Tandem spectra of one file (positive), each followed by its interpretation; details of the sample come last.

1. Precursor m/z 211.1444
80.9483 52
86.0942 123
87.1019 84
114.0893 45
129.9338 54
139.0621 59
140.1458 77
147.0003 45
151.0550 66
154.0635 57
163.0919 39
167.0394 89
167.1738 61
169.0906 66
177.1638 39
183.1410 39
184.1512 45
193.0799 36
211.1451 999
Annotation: Not annotated. RT = 285 s

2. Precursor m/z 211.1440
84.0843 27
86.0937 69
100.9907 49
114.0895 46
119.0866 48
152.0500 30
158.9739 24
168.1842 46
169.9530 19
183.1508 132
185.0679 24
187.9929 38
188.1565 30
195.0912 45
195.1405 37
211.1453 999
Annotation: Unknown. RT = 288 s

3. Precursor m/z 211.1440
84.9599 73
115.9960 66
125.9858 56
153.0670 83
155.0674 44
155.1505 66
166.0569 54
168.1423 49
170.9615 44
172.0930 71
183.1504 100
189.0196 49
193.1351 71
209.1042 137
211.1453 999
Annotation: Unknown. RT = 297 s

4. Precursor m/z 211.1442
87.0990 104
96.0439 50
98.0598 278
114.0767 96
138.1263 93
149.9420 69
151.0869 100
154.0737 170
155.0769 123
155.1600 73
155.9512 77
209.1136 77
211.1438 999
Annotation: Ion C11H19N2O2+, likely [M+H]+ of C11H18N2O2; structure open. RT = 327 s.
Structure candidates for C11H18N2O2 [M+H]+, most likely first: Cyclo(proline-leucine), CC(C)CC1NC(=O)C2CCCN2C1=O: 0.29; CCC(C)C1NC(=O)CCC2COC1=N2: 0.03; other: 0.68
Annotated peaks: 211.1438 C11H19N2O2+ (precursor); 154.0737 C7H10N2O2+•; 151.0869 C8H11N2O+; 138.1263 C9H16N+; 98.0598 C5H8NO+; 96.0439 C5H6NO+

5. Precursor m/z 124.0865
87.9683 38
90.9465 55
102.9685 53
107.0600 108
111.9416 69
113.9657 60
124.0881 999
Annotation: No confident match or formula. RT = 344 s

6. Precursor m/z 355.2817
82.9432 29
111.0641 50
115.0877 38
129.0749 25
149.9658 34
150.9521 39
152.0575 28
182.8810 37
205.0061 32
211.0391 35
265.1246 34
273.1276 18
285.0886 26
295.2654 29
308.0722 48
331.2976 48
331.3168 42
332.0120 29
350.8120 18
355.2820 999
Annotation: Unassigned. RT = 352 s

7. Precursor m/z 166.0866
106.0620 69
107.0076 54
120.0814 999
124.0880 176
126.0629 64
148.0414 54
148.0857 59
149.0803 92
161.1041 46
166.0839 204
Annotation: Ion C9H12NO2+, likely [M+H]+ of C9H11NO2; structure open. RT = 427 s.
Structure candidates for C9H11NO2 [M+H]+, most likely first: Phenylalanine, NC(Cc1ccccc1)C(=O)O: 0.34; other: 0.66

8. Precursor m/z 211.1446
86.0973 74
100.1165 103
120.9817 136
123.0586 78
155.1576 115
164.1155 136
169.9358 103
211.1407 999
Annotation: Not annotated. RT = 429 s

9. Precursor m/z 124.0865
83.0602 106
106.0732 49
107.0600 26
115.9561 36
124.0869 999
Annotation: Ion formula C6H10N3+; adduct and structure open. RT = 465 s.
Annotated peaks: 124.0869 C6H10N3+ (precursor); 107.0600 C6H7N2+; 83.0602 C4H7N2+

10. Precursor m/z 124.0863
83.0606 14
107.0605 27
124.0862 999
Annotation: Ion formula C6H10N3+; adduct and structure open. RT = 488 s.
Annotated peaks: 124.0862 C6H10N3+ (precursor); 107.0605 C6H7N2+; 83.0606 C4H7N2+

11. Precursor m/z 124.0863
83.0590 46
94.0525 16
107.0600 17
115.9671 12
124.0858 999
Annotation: Ion formula C6H10N3+; adduct and structure open. RT = 505 s.
Annotated peaks: 124.0858 C6H10N3+ (precursor); 107.0600 C6H7N2+; 94.0525 C5H6N2+•; 83.0590 C4H7N2+

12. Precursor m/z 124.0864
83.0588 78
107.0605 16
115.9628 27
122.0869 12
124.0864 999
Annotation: Ion formula C6H10N3+; adduct and structure open. RT = 505 s.
Annotated peaks: 124.0864 C6H10N3+ (precursor); 107.0605 C6H7N2+; 83.0588 C4H7N2+

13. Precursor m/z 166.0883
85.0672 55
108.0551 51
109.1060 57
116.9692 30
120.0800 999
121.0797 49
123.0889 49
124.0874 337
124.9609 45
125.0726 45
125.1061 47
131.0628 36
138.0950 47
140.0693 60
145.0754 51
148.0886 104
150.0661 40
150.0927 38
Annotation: No confident match or formula. RT = 555 s

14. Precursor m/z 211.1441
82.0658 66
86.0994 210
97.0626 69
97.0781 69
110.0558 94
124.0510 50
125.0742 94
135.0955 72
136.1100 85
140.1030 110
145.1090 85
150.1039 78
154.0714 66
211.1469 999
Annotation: Unknown. RT = 559 s

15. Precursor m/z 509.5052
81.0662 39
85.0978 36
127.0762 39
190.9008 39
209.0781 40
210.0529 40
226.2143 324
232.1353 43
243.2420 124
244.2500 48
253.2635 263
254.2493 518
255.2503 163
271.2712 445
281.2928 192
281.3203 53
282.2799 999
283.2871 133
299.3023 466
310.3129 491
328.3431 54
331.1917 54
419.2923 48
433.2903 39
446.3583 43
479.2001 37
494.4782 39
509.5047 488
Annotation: Ion C32H65N2O2+, likely [M+H]+ of C32H64N2O2; structure open. Class: Fatty Acyls. RT = 560 s.
Structure candidates for C32H64N2O2 [M+H]+, most likely first: N-[2-(tetradecanoylamino)ethyl]hexadecanamide, CCCCCCCCCCCCCCCC(=O)NCCNC(=O)CCCCCCCCCCCCC: 0.50; other: 0.50
Annotated peaks: 509.5047 C32H65N2O2+ (precursor); 299.3023 C18H39N2O+; 282.2799 C18H36NO+; 281.3203 C20H41+; 281.2928 C18H37N2+; 271.2712 C16H35N2O+; 253.2635 C16H33N2+; 243.2420 C14H31N2O+; 226.2143 C14H28NO+

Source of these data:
Source given for the study: Homo sapiens
MS platform: maXis
Sample: extract: SPE, 100% methanol elution; setting: aerobic; medium: reinforced clostridial medium; method: C18 reverse phase, positive ESI, maXis Impact HD; material: culture supernatant; strain: Streptococcus sobrinus W1703
Dataset: HMP cultures full set
